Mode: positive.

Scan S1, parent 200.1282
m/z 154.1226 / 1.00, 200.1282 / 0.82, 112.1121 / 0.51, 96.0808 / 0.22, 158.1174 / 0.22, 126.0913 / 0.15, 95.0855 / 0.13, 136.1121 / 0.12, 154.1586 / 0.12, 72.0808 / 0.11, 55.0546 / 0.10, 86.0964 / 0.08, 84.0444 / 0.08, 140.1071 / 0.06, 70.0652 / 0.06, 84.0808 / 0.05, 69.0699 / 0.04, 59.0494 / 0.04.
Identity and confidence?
Likely formula C10H17NO3 ([M+H]+, ion C10H18NO3+). Class: Carboxylic acids and derivatives. (p = 0.77). RT = 2.5 min.
Structure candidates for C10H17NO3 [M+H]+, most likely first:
- 3-methyl-2-[[(Z)-4-oxopent-2-en-2-yl]amino]butanoic acid, CC(=O)C=C(C)NC(C(=O)O)C(C)C 0.45
- none of these 0.55
Peaks:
- 200.1282: precursor
- 158.1174: C8H16NO2+ (C2H2O lost)
- 154.1226: C9H16NO+ (CH2O2 lost)
- 140.1071: C8H14NO+ (C2H4O2 lost)
- 136.1121: C9H14N+ (CH2O2 + H2O lost)
- 126.0913: C7H12NO+ (C3H6O2 lost)
- 112.1121: C7H14N+ (C3H4O3 lost)
- 96.0808: C6H10N+ (C4H8O3 lost)
- 95.0855: C7H11+ (C3H7NO3 lost)
- 86.0964: C5H12N+ (C5H6O3 lost)
- 84.0808: C5H10N+ (C5H8O3 lost)
- 84.0444: C4H6NO+ (C6H12O2 lost)
- 72.0808: C4H10N+ (C6H8O3 lost)
- 70.0652: C4H8N+ (C6H10O3 lost)
- 69.0699: C5H9+ (C5H9NO3 lost)
- 59.0494: C3H7O+ (C7H11NO2 lost)
- 55.0546: C4H7+ (C6H11NO3 lost)

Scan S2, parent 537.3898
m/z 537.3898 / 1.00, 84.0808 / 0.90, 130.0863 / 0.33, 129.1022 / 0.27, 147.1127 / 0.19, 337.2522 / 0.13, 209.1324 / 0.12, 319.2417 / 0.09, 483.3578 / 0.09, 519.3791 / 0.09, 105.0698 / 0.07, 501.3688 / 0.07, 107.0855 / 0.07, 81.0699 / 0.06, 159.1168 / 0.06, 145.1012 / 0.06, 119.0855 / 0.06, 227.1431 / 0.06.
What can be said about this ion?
Putatively Lys-CA (C30H52N2O6, [M+H]+): CC(CCC(=O)NC(CCCCN)C(=O)O)C1CCC2C3C(O)CC4CC(O)CCC4(C)C3CC(O)C12C. RT = 2.5 min.
Peaks:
- 537.3898: precursor
- 519.3791: C30H51N2O5+ (H2O lost)
- 501.3688: C30H49N2O4+ (2 H2O lost)
- 483.3578: C30H47N2O3+ (3 H2O lost)
- 227.1431: C16H19O+
- 209.1324: C16H17+
- 159.1168: C12H15+
- 147.1127: C6H15N2O2+ (*NC(CCCCN)C(=O)O)
- 145.1012: C11H13+
- 130.0863: C6H12NO2+ (*C(CCCCN)C(=O)O)
- 129.1022: C6H13N2O+
- 119.0855: C9H11+
- 107.0855: C8H11+
- 105.0698: C8H9+
- 84.0808: C5H10N+
- 81.0699: C6H9+

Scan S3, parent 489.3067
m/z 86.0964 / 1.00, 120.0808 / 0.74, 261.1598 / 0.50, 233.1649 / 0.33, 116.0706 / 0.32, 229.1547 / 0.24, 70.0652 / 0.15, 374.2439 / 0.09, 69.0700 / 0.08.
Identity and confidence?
Likely formula C26H40N4O5 ([M+H]+, ion C26H41N4O5+). Class: Polypeptides. (p = 0.99). RT = 2.5 min.
Structure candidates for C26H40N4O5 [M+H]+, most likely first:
- CCC(C)C(N)C(=O)NC(Cc1ccccc1)C(=O)NC(C(=O)N1CCCC1C(=O)O)C(C)CC (in silico) 0.09
- CCC(C)C(N)C(=O)NC(Cc1ccccc1)C(=O)NC(CC(C)C)C(=O)N1CCCC1C(=O)O (in silico) 0.03
- CCC(C)C(NC(=O)C(Cc1ccccc1)NC(=O)C(N)CC(C)C)C(=O)N1CCCC1C(=O)O (in silico) 0.03
- none of these 0.85
Peaks:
- 374.2439: C21H32N3O3+ (C5H9NO2 lost)
- 261.1598: C15H21N2O2+
- 233.1649: C14H21N2O+
- 229.1547: C11H21N2O3+
- 120.0808: C8H10N+
- 116.0706: C5H10NO2+
- 86.0964: C5H12N+
- 70.0652: C4H8N+
- 69.0700: C5H9+

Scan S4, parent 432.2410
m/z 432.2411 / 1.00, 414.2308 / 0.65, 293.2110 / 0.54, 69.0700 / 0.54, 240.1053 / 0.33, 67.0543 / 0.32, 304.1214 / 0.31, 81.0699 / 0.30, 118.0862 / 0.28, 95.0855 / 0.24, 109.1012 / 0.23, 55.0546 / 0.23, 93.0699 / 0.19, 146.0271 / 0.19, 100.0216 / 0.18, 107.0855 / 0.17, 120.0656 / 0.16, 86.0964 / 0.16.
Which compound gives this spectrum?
Ion formula probably C21H38NO6S+. This ion alone may not settle the call. (p = 0.66). RT = 2.5 min.
Peaks:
- 432.2411: precursor
- 414.2308: C21H36NO5S+ (H2O lost)
- 304.1214: C13H22NO5S+ (C8H16O lost)
- 293.2110: C18H29O3+ (C3H9NO3S lost)
- 240.1053: C12H18NO2S+ (C9H20O4 lost)
- 146.0271: C5H8NO2S+
- 120.0656: C4H10NO3+
- 118.0862: C5H12NO2+
- 109.1012: C8H13+
- 107.0855: C8H11+
- 100.0216: C4H6NS+
- 95.0855: C7H11+
- 93.0699: C7H9+
- 86.0964: C5H12N+
- 81.0699: C6H9+
- 69.0700: C5H9+
- 67.0543: C5H7+
- 55.0546: C4H7+

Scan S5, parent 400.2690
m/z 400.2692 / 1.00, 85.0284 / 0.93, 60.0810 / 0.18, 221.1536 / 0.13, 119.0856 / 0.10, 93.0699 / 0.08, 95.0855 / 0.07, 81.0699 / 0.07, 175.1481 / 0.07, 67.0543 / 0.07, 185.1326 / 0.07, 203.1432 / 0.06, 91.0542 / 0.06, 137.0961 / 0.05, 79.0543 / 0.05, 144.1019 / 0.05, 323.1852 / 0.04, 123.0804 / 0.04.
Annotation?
Lipid: CAR 14:2;O2 (C21H37NO6, [M+H]+). RT = 2.5 min.
Peaks:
- 400.2692: precursor
- 323.1852: C18H27O5+ (C3H11NO lost)
- 221.1536: C14H21O2+ (C7H17NO4 lost)
- 203.1432: C14H19O+ (C7H19NO5 lost)
- 185.1326: C14H17+
- 175.1481: C13H19+
- 144.1019: C7H14NO2+
- 137.0961: C9H13O+
- 123.0804: C8H11O+
- 119.0856: C9H11+
- 95.0855: C7H11+
- 93.0699: C7H9+
- 91.0542: C7H7+
- 85.0284: C4H5O2+
- 81.0699: C6H9+
- 79.0543: C6H7+
- 67.0543: C5H7+
- 60.0810: C3H10N+

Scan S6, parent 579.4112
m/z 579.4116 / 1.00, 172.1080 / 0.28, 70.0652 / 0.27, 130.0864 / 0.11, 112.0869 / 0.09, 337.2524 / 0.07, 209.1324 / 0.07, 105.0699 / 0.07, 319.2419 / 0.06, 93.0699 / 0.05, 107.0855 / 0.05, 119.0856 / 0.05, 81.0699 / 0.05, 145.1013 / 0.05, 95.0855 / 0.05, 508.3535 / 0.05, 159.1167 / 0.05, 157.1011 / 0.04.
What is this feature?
Likely formula C31H54N4O6 ([M+H]+, ion C31H55N4O6+). Class: Steroids and steroid derivatives. (p = 0.97). RT = 2.6 min.
Structure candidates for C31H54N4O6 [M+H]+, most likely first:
- COC(=O)C(CCCN=C(N)N)NC(=O)CCC(C)C1CCC2C3C(O)CC4CC(O)CCC4(C)C3CC(O)C12C (in silico) 0.11
- none of these 0.89
Peaks:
- 579.4116: precursor
- 508.3535: C31H46N3O3+ (H9NO3 lost)
- 209.1324: C16H17+
- 172.1080: C7H14N3O2+
- 159.1167: C12H15+
- 157.1011: C12H13+
- 145.1013: C11H13+
- 130.0864: C6H12NO2+
- 119.0856: C9H11+
- 112.0869: C5H10N3+
- 107.0855: C8H11+
- 105.0699: C8H9+
- 95.0855: C7H11+
- 93.0699: C7H9+
- 81.0699: C6H9+
- 70.0652: C4H8N+

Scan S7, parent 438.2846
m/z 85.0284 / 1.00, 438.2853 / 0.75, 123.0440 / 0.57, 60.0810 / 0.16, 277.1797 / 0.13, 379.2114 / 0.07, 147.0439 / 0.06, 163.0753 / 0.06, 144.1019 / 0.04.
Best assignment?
Fragments are those of a acylcarnitine. Mass fits CAR 17:4;O2, C24H39NO6, as [M+H]+. RT = 2.6 min.
Peaks:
- 438.2853: precursor
- 379.2114: C21H31O6+ (C3H9N lost)
- 277.1797: C17H25O3+ (C7H15NO3 lost)
- 163.0753: C10H11O2+
- 147.0439: C9H7O2+
- 144.1019: C7H14NO2+
- 123.0440: C7H7O2+
- 85.0284: C4H5O2+
- 60.0810: C3H10N+

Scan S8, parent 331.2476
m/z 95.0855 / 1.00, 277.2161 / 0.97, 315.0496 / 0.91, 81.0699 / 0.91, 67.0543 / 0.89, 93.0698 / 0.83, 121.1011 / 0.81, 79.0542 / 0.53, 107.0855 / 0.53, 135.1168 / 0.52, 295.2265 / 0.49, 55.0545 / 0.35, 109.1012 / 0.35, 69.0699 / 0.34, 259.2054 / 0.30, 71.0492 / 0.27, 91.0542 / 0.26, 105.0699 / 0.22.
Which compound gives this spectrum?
Likely formula C18H34O5 ([M+H]+, ion C18H35O5+). (p = 0.96). RT = 2.6 min.
Structure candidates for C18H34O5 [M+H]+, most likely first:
- 9-hydroxy-9-(4-hydroxy-5-pentyloxolan-2-yl)nonanoic acid, CCCCCC1OC(C(O)CCCCCCCC(=O)O)CC1O 0.06
- none of these 0.94
Peaks:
- 295.2265: C18H31O3+ (2 H2O lost)
- 277.2161: C18H29O2+ (3 H2O lost)
- 259.2054: C18H27O+ (H8O4 lost)
- 135.1168: C10H15+ (C8H20O5 lost)
- 121.1011: C9H13+
- 109.1012: C8H13+
- 107.0855: C8H11+
- 105.0699: C8H9+
- 95.0855: C7H11+
- 93.0698: C7H9+
- 91.0542: C7H7+
- 81.0699: C6H9+
- 79.0542: C6H7+
- 71.0492: C4H7O+
- 69.0699: C5H9+
- 67.0543: C5H7+
- 55.0545: C4H7+

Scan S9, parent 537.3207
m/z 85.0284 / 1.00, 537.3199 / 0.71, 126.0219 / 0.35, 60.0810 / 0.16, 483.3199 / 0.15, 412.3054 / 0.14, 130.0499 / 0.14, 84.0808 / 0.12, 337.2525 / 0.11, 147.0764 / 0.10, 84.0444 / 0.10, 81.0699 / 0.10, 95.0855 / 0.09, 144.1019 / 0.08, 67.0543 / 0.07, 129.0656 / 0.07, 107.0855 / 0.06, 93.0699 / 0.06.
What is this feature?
Likely formula C25H48N2O8S ([M+H]+, ion C25H49N2O8S+). Class: Fatty Acyls. (p = 0.94). RT = 2.6 min.
Structure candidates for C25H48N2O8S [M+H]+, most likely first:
- C[N+](C)(C)CC(CC(=O)[O-])OC(=O)CCCCCCCCCCCCCCC(=O)NCCS(=O)(=O)O (in silico) 0.21
- none of these 0.79
Peaks:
- 537.3199: precursor
- 412.3054: C23H42NO5+ (C2H7NO3S lost)
- 147.0764: C5H11N2O3+
- 144.1019: C7H14NO2+
- 130.0499: C5H8NO3+
- 129.0656: C5H9N2O2+
- 126.0219: C2H8NO3S+
- 107.0855: C8H11+
- 95.0855: C7H11+
- 93.0699: C7H9+
- 85.0284: C4H5O2+
- 84.0808: C5H10N+
- 84.0444: C4H6NO+
- 81.0699: C6H9+
- 67.0543: C5H7+
- 60.0810: C3H10N+

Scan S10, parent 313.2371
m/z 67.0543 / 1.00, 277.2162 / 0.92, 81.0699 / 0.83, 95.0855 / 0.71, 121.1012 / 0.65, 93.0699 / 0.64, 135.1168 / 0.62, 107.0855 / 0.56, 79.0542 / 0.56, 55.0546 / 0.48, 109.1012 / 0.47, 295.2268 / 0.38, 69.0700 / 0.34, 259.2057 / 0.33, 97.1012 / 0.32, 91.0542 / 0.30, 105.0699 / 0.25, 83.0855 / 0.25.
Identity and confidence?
Ion formula C18H33O4+; adduct and structure open. (p = 1.00). RT = 2.6 min.
Peaks:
- 295.2268: C18H31O3+ (H2O lost)
- 277.2162: C18H29O2+ (2 H2O lost)
- 259.2057: C18H27O+ (3 H2O lost)
- 135.1168: C10H15+ (C8H18O4 lost)
- 121.1012: C9H13+ (C9H20O4 lost)
- 109.1012: C8H13+
- 107.0855: C8H11+
- 105.0699: C8H9+
- 97.1012: C7H13+
- 95.0855: C7H11+
- 93.0699: C7H9+
- 91.0542: C7H7+
- 83.0855: C6H11+
- 81.0699: C6H9+
- 79.0542: C6H7+
- 69.0700: C5H9+
- 67.0543: C5H7+
- 55.0546: C4H7+

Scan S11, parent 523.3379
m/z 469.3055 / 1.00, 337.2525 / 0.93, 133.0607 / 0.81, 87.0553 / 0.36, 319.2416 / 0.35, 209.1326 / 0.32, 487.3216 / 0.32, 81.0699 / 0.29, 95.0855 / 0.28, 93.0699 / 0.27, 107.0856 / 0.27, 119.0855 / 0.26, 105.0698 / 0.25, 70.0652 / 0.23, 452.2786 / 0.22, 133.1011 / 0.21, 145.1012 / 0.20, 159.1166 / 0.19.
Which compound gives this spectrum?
Formula C28H46N2O7, ion [M+H]+. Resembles Asn-CA (CC(CCC(=O)NC(CC(N)=O)C(=O)O)C1CCC2C3C(O)CC4CC(O)CCC4(C)C3CC(O)C12C) but not peak for peak; possibly an isomer. RT = 2.6 min.
Peaks:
- 469.3055: C28H41N2O4+ (3 H2O lost)
- 452.2786: C28H38NO4+ (H9NO3 lost)
- 209.1326: C16H17+
- 159.1166: C12H15+
- 145.1012: C11H13+
- 133.1011: C10H13+
- 133.0607: C4H9N2O3+
- 119.0855: C9H11+
- 107.0856: C8H11+
- 105.0698: C8H9+
- 95.0855: C7H11+
- 87.0553: C3H7N2O+
- 81.0699: C6H9+

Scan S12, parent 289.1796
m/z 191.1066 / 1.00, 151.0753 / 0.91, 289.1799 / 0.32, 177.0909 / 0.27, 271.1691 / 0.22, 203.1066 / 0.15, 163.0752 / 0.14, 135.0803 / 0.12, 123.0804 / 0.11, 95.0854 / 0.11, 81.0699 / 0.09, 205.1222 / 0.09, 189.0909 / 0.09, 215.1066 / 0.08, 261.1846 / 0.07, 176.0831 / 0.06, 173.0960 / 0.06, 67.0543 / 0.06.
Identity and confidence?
Ion formula C18H25O3+; adduct and structure open. (p = 0.99). RT = 2.6 min.
Peaks:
- 289.1799: precursor
- 271.1691: C18H23O2+ (H2O lost)
- 261.1846: C17H25O2+ (CO lost)
- 215.1066: C14H15O2+ (C4H10O lost)
- 205.1222: C13H17O2+ (C5H8O lost)
- 203.1066: C13H15O2+ (C5H10O lost)
- 191.1066: C12H15O2+ (C6H10O lost)
- 189.0909: C12H13O2+ (C6H12O lost)
- 177.0909: C11H13O2+ (C7H12O lost)
- 173.0960: C12H13O+ (C6H12O2 lost)
- 163.0752: C10H11O2+ (C8H14O lost)
- 151.0753: C9H11O2+ (C9H14O lost)
- 135.0803: C9H11O+ (C9H14O2 lost)
- 123.0804: C8H11O+ (C10H14O2 lost)
- 95.0854: C7H11+ (C11H14O3 lost)
- 81.0699: C6H9+
- 67.0543: C5H7+

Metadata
Organism or sample type: Mus musculus
Acquired on: Q Exactive
Preparation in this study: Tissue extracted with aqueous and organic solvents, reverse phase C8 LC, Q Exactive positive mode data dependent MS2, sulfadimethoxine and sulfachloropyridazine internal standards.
Run details: time: 89 days post infection; material: small intestine contents; method: C8 reverse phase, positive mode, Q Exactive ddMS2; treatment: Trypanosoma cruzi infection
Study: Mice GIMap Small-Intestine Positive
